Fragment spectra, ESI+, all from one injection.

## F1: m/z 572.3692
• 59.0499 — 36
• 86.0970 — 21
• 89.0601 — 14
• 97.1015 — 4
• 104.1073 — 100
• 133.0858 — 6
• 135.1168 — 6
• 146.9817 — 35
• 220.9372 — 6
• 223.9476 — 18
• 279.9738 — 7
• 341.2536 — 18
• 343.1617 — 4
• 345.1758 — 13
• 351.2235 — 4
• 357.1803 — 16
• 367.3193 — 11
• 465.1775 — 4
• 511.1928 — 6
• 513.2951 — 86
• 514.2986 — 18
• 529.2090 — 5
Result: C28H56NNaO7P+; most likely C28H56NO7P as [M+Na]+. No structure assigned. Class: Glycerophospholipids. Confidence 0.96. RT 34.4 min.
Peak assignments: 59.0499 = C3H7O+; 86.0970 = C5H12N+; 97.1015 = C7H13+; 104.1073 = C5H14NO+; 135.1168 = C10H15+; 146.9817 = C2H5NaO4P+; 357.1803 = C16H31NaO5P+; 367.3193 = C21H44NaO3+; 513.2951 = C25H47NaO7P+ (loss of C3H9N)

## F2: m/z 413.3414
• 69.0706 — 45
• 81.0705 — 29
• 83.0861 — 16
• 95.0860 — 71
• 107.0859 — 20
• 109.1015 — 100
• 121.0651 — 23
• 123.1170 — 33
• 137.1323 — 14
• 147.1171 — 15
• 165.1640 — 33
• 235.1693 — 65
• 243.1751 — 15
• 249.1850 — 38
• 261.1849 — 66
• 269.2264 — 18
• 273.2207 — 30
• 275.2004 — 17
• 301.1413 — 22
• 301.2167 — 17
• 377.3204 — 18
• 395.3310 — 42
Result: Unassigned. RT 34.4 min.

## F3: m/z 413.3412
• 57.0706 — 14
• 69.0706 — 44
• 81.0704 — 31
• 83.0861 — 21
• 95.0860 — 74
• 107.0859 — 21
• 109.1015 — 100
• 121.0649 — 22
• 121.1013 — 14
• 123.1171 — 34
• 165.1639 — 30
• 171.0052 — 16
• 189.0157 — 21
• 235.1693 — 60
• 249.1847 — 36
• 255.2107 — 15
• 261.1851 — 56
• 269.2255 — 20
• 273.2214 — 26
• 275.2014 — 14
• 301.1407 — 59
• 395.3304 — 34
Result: Composition C28H45O2+; not identified further. Confidence 1.00. RT 34.5 min.
Peak assignments: 57.0706 = C4H9+; 69.0706 = C5H9+; 81.0704 = C6H9+; 83.0861 = C6H11+; 95.0860 = C7H11+; 107.0859 = C8H11+; 109.1015 = C8H13+; 121.0649 = C8H9O+; 121.1013 = C9H13+; 123.1171 = C9H15+; 165.1639 = C12H21+; 235.1693 = C15H23O2+; 249.1847 = C16H25O2+; 255.2107 = C19H27+; 261.1851 = C17H25O2+; 273.2214 = C19H29O+; 275.2014 = C18H27O2+

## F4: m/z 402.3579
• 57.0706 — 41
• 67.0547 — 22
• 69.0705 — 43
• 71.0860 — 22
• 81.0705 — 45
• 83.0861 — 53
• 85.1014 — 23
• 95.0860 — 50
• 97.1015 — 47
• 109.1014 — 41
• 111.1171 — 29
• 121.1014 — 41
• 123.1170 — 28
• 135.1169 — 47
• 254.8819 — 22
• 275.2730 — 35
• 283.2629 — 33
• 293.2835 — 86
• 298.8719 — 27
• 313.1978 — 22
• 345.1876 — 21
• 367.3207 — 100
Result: C23H48NO4+; most likely C23H44O4 as [M+NH4]+. No structure assigned. Class: Glycerolipids. Confidence 0.99. RT 35.0 min.
Peak assignments: 57.0706 = C4H9+; 67.0547 = C5H7+; 69.0705 = C5H9+; 71.0860 = C5H11+; 81.0705 = C6H9+; 83.0861 = C6H11+; 85.1014 = C6H13+; 95.0860 = C7H11+; 97.1015 = C7H13+; 109.1014 = C8H13+; 111.1171 = C8H15+; 121.1014 = C9H13+; 123.1170 = C9H15+; 135.1169 = C10H15+; 367.3207 = C23H43O3+ (loss of H2O + NH3)

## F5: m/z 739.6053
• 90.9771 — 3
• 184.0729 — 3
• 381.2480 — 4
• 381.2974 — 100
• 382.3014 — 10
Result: Composition C42H84NaO8+; not identified further. Confidence 0.96. RT 35.0 min.
Peak assignments: 381.2974 = C21H42NaO4+

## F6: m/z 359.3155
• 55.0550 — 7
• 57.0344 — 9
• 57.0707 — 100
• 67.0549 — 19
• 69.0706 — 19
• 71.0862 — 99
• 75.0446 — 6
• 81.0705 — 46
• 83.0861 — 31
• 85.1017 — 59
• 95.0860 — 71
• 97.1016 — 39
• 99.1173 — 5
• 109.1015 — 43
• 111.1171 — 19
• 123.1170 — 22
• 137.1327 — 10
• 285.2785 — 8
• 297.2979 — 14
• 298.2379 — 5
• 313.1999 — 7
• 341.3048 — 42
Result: MG 18:0, C21H42O4, [M+H]+ (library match). RT 35.1 min.
Peak assignments: 55.0550 = C4H7+; 57.0344 = C3H5O+; 57.0707 = C4H9+; 67.0549 = C5H7+; 69.0706 = C5H9+; 71.0862 = C5H11+; 75.0446 = C3H7O2+; 81.0705 = C6H9+; 83.0861 = C6H11+; 85.1017 = C6H13+; 95.0860 = C7H11+; 97.1016 = C7H13+; 99.1173 = C7H15+; 109.1015 = C8H13+; 111.1171 = C8H15+; 123.1170 = C9H15+; 137.1327 = C10H17+; 341.3048 = C21H41O3+ (loss of H2O)

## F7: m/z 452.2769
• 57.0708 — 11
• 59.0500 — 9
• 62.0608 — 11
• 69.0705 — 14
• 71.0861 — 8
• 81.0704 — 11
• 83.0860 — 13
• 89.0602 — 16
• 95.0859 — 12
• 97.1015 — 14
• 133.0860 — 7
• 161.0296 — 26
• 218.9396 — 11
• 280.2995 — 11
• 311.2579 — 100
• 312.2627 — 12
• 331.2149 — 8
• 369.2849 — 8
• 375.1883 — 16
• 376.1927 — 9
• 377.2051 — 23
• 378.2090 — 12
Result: Composition C21H43NO7P+; not identified further. Confidence 0.99. RT 35.1 min.
Peak assignments: 57.0708 = C4H9+; 59.0500 = C3H7O+; 62.0608 = C2H8NO+; 69.0705 = C5H9+; 71.0861 = C5H11+; 81.0704 = C6H9+; 83.0860 = C6H11+; 89.0602 = C4H9O2+; 95.0859 = C7H11+; 97.1015 = C7H13+; 133.0860 = C6H13O3+; 311.2579 = C19H35O3+

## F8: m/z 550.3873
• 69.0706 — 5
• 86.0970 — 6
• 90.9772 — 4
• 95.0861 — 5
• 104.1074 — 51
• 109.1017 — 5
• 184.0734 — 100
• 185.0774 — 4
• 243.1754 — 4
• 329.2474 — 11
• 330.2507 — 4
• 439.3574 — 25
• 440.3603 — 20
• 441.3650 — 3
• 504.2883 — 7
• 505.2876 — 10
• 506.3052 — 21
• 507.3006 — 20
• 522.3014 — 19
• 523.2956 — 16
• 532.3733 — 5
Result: lysophosphatidylcholine; LPC 20:1; C28H56NO7P; [M+H]+. RT 35.2 min.
Peak assignments: 69.0706 = C5H9+; 86.0970 = C5H12N+; 95.0861 = C7H11+; 104.1074 = C5H14NO+; 109.1017 = C8H13+; 184.0734 = C5H15NO4P+; 243.1754 = C17H23O+; 439.3574 = C23H52O5P+

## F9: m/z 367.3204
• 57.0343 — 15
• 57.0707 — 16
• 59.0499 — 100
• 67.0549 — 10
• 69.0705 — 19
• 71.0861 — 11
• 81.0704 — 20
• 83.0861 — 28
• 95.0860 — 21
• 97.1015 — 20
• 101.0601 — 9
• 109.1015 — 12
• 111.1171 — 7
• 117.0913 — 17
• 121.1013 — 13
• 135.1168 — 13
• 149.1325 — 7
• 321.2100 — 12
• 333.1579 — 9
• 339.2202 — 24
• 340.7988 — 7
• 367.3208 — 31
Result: Composition C23H43O3+; not identified further. Class: Glycerolipids. Confidence 1.00. RT 35.8 min.
Peak assignments: 57.0343 = C3H5O+; 57.0707 = C4H9+; 59.0499 = C3H7O+; 67.0549 = C5H7+; 69.0705 = C5H9+; 71.0861 = C5H11+; 81.0704 = C6H9+; 83.0861 = C6H11+; 95.0860 = C7H11+; 97.1015 = C7H13+; 101.0601 = C5H9O2+; 109.1015 = C8H13+; 111.1171 = C8H15+; 117.0913 = C6H13O2+; 121.1013 = C9H13+; 135.1168 = C10H15+; 149.1325 = C11H17+; 367.3208 = C23H43O3+ (precursor)

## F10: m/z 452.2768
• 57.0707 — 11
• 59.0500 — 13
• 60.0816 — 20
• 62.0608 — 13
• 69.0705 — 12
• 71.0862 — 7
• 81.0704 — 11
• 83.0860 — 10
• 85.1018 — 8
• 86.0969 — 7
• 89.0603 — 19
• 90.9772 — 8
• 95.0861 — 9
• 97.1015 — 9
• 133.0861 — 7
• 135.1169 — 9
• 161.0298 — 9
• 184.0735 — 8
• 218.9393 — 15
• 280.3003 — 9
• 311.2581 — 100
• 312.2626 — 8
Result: Composition C21H43NO7P+; not identified further. Class: Glycerophospholipids. Confidence 0.99. RT 35.9 min.
Peak assignments: 57.0707 = C4H9+; 59.0500 = C3H7O+; 60.0816 = C3H10N+; 62.0608 = C2H8NO+; 69.0705 = C5H9+; 71.0862 = C5H11+; 81.0704 = C6H9+; 83.0860 = C6H11+; 85.1018 = C6H13+; 86.0969 = C5H12N+; 89.0603 = C4H9O2+; 95.0861 = C7H11+; 97.1015 = C7H13+; 133.0861 = C6H13O3+; 135.1169 = C10H15+; 184.0735 = C5H15NO4P+; 280.3003 = C19H38N+; 311.2581 = C19H35O3+

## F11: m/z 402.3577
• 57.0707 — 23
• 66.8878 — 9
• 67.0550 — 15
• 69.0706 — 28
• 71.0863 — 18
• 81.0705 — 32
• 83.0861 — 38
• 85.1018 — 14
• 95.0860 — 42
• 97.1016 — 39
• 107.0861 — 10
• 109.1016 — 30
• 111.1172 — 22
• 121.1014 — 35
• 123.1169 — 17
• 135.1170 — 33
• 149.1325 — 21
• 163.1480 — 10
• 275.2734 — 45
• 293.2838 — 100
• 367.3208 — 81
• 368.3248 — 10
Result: C23H48NO4+; most likely C23H44O4 as [M+NH4]+. No structure assigned. Class: Glycerolipids. Confidence 0.99. RT 36.1 min.
Peak assignments: 57.0707 = C4H9+; 67.0550 = C5H7+; 69.0706 = C5H9+; 71.0863 = C5H11+; 81.0705 = C6H9+; 83.0861 = C6H11+; 85.1018 = C6H13+; 95.0860 = C7H11+; 97.1016 = C7H13+; 107.0861 = C8H11+; 109.1016 = C8H13+; 111.1172 = C8H15+; 121.1014 = C9H13+; 123.1169 = C9H15+; 135.1170 = C10H15+; 149.1325 = C11H17+; 163.1480 = C12H19+; 275.2734 = C20H35+; 293.2838 = C20H37O+; 367.3208 = C23H43O3+ (loss of H2O + NH3)

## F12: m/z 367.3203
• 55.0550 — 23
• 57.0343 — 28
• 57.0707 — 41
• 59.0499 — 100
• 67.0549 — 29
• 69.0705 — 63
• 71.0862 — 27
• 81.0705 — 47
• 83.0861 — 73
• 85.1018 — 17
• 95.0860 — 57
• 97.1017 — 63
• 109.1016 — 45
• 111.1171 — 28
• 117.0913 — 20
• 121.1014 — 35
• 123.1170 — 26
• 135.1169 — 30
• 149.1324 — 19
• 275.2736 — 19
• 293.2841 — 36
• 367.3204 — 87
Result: Composition C23H43O3+; not identified further. Class: Glycerolipids. Confidence 1.00. Co-elutes with F11, which gives this ion as a fragment: possibly formed in the source. RT 36.1 min.
Peak assignments: 55.0550 = C4H7+; 57.0343 = C3H5O+; 57.0707 = C4H9+; 59.0499 = C3H7O+; 67.0549 = C5H7+; 69.0705 = C5H9+; 71.0862 = C5H11+; 81.0705 = C6H9+; 83.0861 = C6H11+; 85.1018 = C6H13+; 95.0860 = C7H11+; 97.1017 = C7H13+; 109.1016 = C8H13+; 111.1171 = C8H15+; 117.0913 = C6H13O2+; 121.1014 = C9H13+; 123.1170 = C9H15+; 135.1169 = C10H15+; 149.1324 = C11H17+; 275.2736 = C20H35+ (loss of C3H8O3); 293.2841 = C20H37O+ (loss of C3H6O2); 367.3204 = C23H43O3+ (precursor)

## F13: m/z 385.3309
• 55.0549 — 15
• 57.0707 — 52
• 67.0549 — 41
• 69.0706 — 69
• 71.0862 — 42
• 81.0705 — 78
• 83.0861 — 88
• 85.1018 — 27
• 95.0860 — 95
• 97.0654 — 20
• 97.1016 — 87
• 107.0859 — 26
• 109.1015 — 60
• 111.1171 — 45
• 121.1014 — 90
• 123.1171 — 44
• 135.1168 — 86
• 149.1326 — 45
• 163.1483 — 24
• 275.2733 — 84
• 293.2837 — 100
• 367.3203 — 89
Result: C23H45O4+; most likely C23H44O4 as [M+H]+. No structure assigned. Confidence 0.94. RT 36.2 min.
Peak assignments: 55.0549 = C4H7+; 57.0707 = C4H9+; 67.0549 = C5H7+; 69.0706 = C5H9+; 71.0862 = C5H11+; 81.0705 = C6H9+; 83.0861 = C6H11+; 85.1018 = C6H13+; 95.0860 = C7H11+; 97.0654 = C6H9O+; 97.1016 = C7H13+; 107.0859 = C8H11+; 109.1015 = C8H13+; 111.1171 = C8H15+; 121.1014 = C9H13+; 123.1171 = C9H15+; 135.1168 = C10H15+; 149.1326 = C11H17+; 163.1483 = C12H19+; 275.2733 = C20H35+; 293.2837 = C20H37O+ (loss of C3H8O3)

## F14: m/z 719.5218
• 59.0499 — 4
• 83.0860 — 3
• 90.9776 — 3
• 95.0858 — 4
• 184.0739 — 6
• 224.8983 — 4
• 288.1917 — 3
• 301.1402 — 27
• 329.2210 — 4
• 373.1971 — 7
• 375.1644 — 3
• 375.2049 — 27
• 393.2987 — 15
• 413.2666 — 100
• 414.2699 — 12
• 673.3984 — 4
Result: Unassigned. RT 36.2 min.

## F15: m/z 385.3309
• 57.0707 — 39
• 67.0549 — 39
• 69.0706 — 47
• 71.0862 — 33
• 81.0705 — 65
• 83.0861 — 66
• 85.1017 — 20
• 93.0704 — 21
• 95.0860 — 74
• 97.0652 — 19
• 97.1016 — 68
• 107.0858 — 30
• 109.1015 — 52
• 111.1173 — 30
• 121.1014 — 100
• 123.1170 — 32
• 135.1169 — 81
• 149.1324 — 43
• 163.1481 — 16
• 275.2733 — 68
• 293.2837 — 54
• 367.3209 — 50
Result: C23H45O4+; most likely C23H44O4 as [M+H]+. No structure assigned. Confidence 0.94. RT 36.7 min.
Peak assignments: 57.0707 = C4H9+; 67.0549 = C5H7+; 69.0706 = C5H9+; 71.0862 = C5H11+; 81.0705 = C6H9+; 83.0861 = C6H11+; 85.1017 = C6H13+; 93.0704 = C7H9+; 95.0860 = C7H11+; 97.0652 = C6H9O+; 97.1016 = C7H13+; 107.0858 = C8H11+; 109.1015 = C8H13+; 111.1173 = C8H15+; 121.1014 = C9H13+; 123.1170 = C9H15+; 135.1169 = C10H15+; 149.1324 = C11H17+; 163.1481 = C12H19+; 275.2733 = C20H35+; 293.2837 = C20H37O+ (loss of C3H8O3); 367.3209 = C23H43O3+ (loss of H2O)

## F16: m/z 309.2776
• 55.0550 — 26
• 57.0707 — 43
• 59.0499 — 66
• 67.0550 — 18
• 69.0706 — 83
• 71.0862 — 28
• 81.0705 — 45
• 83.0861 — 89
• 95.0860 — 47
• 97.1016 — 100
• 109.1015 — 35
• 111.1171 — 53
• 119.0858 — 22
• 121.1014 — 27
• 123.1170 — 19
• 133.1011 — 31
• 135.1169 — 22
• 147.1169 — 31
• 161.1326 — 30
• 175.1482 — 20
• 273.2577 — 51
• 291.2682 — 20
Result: Composition C20H37O2+; not identified further. Class: Fatty Acyls. Confidence 1.00. RT 36.9 min.
Peak assignments: 55.0550 = C4H7+; 57.0707 = C4H9+; 59.0499 = C3H7O+; 67.0550 = C5H7+; 69.0706 = C5H9+; 71.0862 = C5H11+; 81.0705 = C6H9+; 83.0861 = C6H11+; 95.0860 = C7H11+; 97.1016 = C7H13+; 109.1015 = C8H13+; 111.1171 = C8H15+; 119.0858 = C9H11+; 121.1014 = C9H13+; 123.1170 = C9H15+; 133.1011 = C10H13+; 135.1169 = C10H15+; 147.1169 = C11H15+; 161.1326 = C12H17+; 273.2577 = C20H33+ (loss of 2 H2O); 291.2682 = C20H35O+ (loss of H2O)

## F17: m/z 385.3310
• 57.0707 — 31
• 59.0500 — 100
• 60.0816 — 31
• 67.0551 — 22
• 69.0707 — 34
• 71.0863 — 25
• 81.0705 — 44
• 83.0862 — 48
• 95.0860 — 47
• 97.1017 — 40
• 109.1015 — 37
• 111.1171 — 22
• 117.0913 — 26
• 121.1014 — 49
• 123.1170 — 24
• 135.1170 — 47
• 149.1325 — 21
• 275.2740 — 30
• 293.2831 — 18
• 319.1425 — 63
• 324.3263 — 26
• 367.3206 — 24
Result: Lipid MG 20:1 (C23H44O4, [M+H]+); chains and positions are not fixed. Confidence 0.94. RT 37.1 min.
Peak assignments: 57.0707 = C4H9+; 59.0500 = C3H7O+; 67.0551 = C5H7+; 69.0707 = C5H9+; 71.0863 = C5H11+; 81.0705 = C6H9+; 83.0862 = C6H11+; 95.0860 = C7H11+; 97.1017 = C7H13+; 109.1015 = C8H13+; 111.1171 = C8H15+; 117.0913 = C6H13O2+; 121.1014 = C9H13+; 123.1170 = C9H15+; 135.1170 = C10H15+; 149.1325 = C11H17+; 275.2740 = C20H35+; 367.3206 = C23H43O3+ (loss of H2O)

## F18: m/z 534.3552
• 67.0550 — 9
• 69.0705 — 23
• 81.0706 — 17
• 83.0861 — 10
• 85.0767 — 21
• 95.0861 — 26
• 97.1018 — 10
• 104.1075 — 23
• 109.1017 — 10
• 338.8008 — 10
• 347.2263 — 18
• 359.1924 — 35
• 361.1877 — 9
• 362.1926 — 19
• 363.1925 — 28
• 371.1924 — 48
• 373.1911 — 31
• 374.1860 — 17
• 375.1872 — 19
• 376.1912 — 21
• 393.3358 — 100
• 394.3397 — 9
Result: [M+H]+ of LPE 22:2, C27H52NO7P (rule-based lipid annotation). RT 37.2 min.
Peak assignments: 67.0550 = C5H7+; 69.0705 = C5H9+; 81.0706 = C6H9+; 83.0861 = C6H11+; 95.0861 = C7H11+; 97.1018 = C7H13+; 109.1017 = C8H13+; 374.1860 = C18H31O6P+•

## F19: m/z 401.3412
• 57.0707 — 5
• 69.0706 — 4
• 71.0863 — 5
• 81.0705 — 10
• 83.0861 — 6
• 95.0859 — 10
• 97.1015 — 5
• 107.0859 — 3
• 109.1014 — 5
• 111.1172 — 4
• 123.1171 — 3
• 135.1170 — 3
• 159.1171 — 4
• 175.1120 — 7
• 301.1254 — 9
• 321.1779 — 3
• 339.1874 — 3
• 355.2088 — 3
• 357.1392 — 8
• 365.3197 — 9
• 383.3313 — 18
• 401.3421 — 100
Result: Composition C27H45O2+; not identified further. Confidence 1.00. RT 37.3 min.
Peak assignments: 57.0707 = C4H9+; 69.0706 = C5H9+; 71.0863 = C5H11+; 81.0705 = C6H9+; 83.0861 = C6H11+; 95.0859 = C7H11+; 97.1015 = C7H13+; 107.0859 = C8H11+; 109.1014 = C8H13+; 111.1172 = C8H15+; 123.1171 = C9H15+; 135.1170 = C10H15+; 159.1171 = C12H15+; 175.1120 = C12H15O+; 383.3313 = C27H43O+ (loss of H2O); 401.3421 = C27H45O2+ (precursor)

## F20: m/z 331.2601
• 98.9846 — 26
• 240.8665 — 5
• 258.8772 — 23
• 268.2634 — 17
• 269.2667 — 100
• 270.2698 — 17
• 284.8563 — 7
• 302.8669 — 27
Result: No annotation. RT 37.5 min.

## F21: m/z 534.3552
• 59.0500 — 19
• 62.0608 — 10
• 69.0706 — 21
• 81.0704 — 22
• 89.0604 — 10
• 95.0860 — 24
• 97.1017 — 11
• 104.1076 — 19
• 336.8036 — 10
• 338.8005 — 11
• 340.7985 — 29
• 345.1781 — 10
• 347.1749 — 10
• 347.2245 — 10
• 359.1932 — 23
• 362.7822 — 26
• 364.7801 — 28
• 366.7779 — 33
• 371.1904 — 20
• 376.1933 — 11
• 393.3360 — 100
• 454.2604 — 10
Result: Composition C27H53NO7P+; not identified further. Class: Glycerophospholipids. Confidence 0.99. RT 37.6 min.
Peak assignments: 59.0500 = C3H7O+; 62.0608 = C2H8NO+; 69.0706 = C5H9+; 81.0704 = C6H9+; 95.0860 = C7H11+; 97.1017 = C7H13+; 104.1076 = C5H14NO+; 393.3360 = C25H45O3+

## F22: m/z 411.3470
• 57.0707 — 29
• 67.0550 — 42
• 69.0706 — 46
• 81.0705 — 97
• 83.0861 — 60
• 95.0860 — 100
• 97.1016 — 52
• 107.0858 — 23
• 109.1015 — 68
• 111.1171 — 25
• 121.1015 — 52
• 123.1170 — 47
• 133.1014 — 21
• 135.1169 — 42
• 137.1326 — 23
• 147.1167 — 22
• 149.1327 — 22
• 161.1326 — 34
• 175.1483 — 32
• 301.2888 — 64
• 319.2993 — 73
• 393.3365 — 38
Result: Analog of MG 18:2; mass difference +56.0626, +C4H8. Ion C25H47O4+, neutral C25H46O4. Likely change: C4H8 more (longer chain). The scaffold is a hypothesis. RT 37.8 min.
Peak assignments: 81.0705 = C6H9+; 83.0861 = C6H11+; 95.0860 = C7H11+; 97.1016 = C7H13+; 107.0858 = C8H11+; 109.1015 = C8H13+; 111.1171 = C8H15+; 121.1015 = C9H13+; 123.1170 = C9H15+; 133.1014 = C10H13+; 135.1169 = C10H15+; 137.1326 = C10H17+; 147.1167 = C11H15+; 149.1327 = C11H17+; 161.1326 = C12H17+; 175.1483 = C13H19+; 301.2888 = C22H37+; 319.2993 = C22H39O+ (loss of C3H8O3); 393.3365 = C25H45O3+ (loss of H2O)

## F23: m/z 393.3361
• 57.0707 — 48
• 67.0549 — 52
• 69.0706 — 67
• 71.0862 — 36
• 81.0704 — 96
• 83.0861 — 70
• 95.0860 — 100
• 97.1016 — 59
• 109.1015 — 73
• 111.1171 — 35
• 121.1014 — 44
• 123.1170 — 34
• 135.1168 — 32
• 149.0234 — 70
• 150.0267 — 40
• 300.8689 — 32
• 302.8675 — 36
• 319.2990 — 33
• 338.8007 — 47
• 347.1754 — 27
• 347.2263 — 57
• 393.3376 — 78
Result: Composition C25H45O3+; not identified further. Class: Glycerolipids. Confidence 1.00. RT 37.8 min.
Peak assignments: 57.0707 = C4H9+; 67.0549 = C5H7+; 69.0706 = C5H9+; 71.0862 = C5H11+; 81.0704 = C6H9+; 83.0861 = C6H11+; 95.0860 = C7H11+; 97.1016 = C7H13+; 109.1015 = C8H13+; 111.1171 = C8H15+; 121.1014 = C9H13+; 123.1170 = C9H15+; 135.1168 = C10H15+; 393.3376 = C25H45O3+ (precursor)

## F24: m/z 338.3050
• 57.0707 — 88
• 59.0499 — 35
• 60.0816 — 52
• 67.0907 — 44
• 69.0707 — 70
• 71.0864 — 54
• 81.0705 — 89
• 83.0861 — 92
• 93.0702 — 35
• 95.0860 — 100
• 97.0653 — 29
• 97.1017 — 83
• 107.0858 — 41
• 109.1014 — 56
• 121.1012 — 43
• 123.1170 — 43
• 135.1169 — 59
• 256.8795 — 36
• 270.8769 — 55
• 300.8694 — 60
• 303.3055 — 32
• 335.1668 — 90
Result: Composition C21H40NO2+; not identified further. Confidence 0.96. RT 39.2 min.
Peak assignments: 57.0707 = C4H9+; 59.0499 = C3H7O+; 69.0707 = C5H9+; 71.0864 = C5H11+; 81.0705 = C6H9+; 83.0861 = C6H11+; 93.0702 = C7H9+; 95.0860 = C7H11+; 97.0653 = C6H9O+; 97.1017 = C7H13+; 107.0858 = C8H11+; 109.1014 = C8H13+; 121.1012 = C9H13+; 123.1170 = C9H15+; 135.1169 = C10H15+

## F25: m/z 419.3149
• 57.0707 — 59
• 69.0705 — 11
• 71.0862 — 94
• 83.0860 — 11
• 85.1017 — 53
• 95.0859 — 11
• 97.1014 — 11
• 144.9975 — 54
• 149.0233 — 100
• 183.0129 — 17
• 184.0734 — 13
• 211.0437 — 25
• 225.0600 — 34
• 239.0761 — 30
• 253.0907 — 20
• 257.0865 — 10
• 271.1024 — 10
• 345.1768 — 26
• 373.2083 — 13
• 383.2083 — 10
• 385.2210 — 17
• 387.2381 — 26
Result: C26H43O4+; most likely C26H42O4 as [M+H]+. No structure assigned. Confidence 0.97. RT 39.7 min.
Peak assignments: 57.0707 = C4H9+; 69.0705 = C5H9+; 71.0862 = C5H11+; 83.0860 = C6H11+; 85.1017 = C6H13+; 95.0859 = C7H11+; 97.1014 = C7H13+; 149.0233 = C8H5O3+; 184.0734 = C9H12O4+•
Possible structures for C26H42O4 [M+H]+ (probability): Maxacalcitol, C=C1C(=CC=C2CCCC3(C)C2CCC3C(C)OCCC(C)(C)O)CC(O)CC1O (0.35); Diisononyl phthalate, CC(C)CCCCCCOC(=O)c1ccccc1C(=O)OCCCCCCC(C)C (0.09); Octyl decyl phthalate, CCCCCCCCCCOC(=O)c1ccccc1C(=O)OCCCCCCCC (0.04); something else (0.52)

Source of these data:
Sample origin: Bathymodiolus azoricus
MS platform: Q Exactive
Preparation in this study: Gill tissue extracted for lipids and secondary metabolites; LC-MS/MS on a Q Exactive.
Material: gill tissue
Project: Bathymodiolus comp
Keywords: metabolomics
